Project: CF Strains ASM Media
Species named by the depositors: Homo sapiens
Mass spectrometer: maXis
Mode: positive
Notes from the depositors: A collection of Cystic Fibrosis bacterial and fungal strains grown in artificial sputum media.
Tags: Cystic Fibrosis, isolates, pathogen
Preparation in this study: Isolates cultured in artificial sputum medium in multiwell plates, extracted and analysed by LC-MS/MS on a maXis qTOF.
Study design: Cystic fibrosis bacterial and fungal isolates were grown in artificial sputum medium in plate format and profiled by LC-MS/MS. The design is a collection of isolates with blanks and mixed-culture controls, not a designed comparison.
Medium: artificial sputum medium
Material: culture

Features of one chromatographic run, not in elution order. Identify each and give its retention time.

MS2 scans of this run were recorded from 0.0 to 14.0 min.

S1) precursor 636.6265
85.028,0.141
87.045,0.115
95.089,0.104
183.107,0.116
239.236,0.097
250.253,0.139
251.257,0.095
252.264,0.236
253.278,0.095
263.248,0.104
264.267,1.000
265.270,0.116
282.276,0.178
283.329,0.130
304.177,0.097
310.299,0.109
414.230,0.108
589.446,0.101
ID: Fragments: 264.267 C18H34N+, 250.253 C17H32N+, 87.045 C4H7O2+, 85.028 C4H5O2+. Lipid: Cer 18:1;O2/23:0 (C41H81NO3, [M+H]+). Retention 10.58 min.

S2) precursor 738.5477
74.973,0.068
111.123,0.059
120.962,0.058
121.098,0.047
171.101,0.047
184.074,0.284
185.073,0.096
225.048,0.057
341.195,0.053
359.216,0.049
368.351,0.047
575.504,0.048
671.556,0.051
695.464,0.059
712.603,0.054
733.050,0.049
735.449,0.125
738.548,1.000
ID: Fragment formulas: 575.504 C37H67O4+, 184.074 C5H15NO4P+, 171.101 C9H15O3+. Lipid: PC O-34:5 (C42H76NO7P, [M+H]+). Retention 10.62 min.

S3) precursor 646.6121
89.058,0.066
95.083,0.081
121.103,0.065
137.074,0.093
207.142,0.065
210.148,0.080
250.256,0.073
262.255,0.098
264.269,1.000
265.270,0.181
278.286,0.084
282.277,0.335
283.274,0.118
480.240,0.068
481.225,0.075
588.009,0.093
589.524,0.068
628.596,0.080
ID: Fragments: 282.277 C18H36NO+, 264.269 C18H34N+, 262.255 C18H32N+. Fragments are those of a ceramide. Mass fits Cer 18:1;O2/24:2, C42H79NO3, as [M+H]+. Retention 11.05 min.

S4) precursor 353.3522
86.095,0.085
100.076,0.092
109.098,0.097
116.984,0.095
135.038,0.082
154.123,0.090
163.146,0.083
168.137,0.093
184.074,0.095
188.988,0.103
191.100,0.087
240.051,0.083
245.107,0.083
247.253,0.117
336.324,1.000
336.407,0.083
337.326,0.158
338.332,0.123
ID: Fragments: 336.324 C22H42NO+, 154.123 C9H16NO+, 100.076 C5H10NO+. C22H45N2O+; most likely C22H44N2O as [M+H]+. No structure assigned. Confidence 0.98. Retention 6.94 min.

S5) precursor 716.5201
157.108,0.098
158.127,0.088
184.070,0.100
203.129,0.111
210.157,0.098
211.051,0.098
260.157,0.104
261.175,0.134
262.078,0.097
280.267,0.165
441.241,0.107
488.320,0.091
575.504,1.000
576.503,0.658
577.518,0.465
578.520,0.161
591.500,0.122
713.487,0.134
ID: Fragments: 591.500 C37H67O5+, 577.518 C37H69O4+, 575.504 C37H67O4+, 211.051 C10H12O3P+, 203.129 C10H19O4+. Ion formula C39H75NO8P+; adduct and structure open. Confidence 0.96. Retention 10.50 min.

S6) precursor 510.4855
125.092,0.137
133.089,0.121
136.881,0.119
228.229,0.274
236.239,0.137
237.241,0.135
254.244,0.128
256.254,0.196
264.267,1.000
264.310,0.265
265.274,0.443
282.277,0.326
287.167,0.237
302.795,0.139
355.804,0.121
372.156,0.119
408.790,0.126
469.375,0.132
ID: Fragments: 264.267 C18H34N+, 236.239 C16H30N+. Head-group and chain ions give ceramide: Cer 18:1;O2/14:0, C32H63NO3, [M+H]+. Retention 11.33 min.

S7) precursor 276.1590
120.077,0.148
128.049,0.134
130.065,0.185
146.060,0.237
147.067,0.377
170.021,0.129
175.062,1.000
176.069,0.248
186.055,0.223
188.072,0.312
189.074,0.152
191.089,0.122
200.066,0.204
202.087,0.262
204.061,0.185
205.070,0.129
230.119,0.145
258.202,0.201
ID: Peaks explained: 202.087 C12H12NO2+, 188.072 C11H10NO2+, 176.069 C10H10NO2+, 146.060 C9H8NO+. C16H22NO3+; most likely C16H21NO3 as [M+H]+. No structure assigned. Confidence 0.91. Retention 8.64 min.
Structure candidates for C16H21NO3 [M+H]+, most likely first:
- 3-hydroxy-2-(7-hydroxyheptyl)-1H-quinolin-4-one, OCCCCCCCc1nc2ccccc2c(O)c1O (in silico), p=0.10
- other, p=0.90

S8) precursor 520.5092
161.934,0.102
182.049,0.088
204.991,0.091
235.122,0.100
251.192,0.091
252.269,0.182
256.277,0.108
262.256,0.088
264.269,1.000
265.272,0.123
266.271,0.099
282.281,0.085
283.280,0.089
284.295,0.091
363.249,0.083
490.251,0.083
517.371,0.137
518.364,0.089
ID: Main product ions: 264.269 C18H34N+, 252.269 C17H34N+. [M+H-H2O]+ of Cer 18:1;O2/16:0, C34H67NO3 (rule-based lipid annotation). Retention 12.51 min.
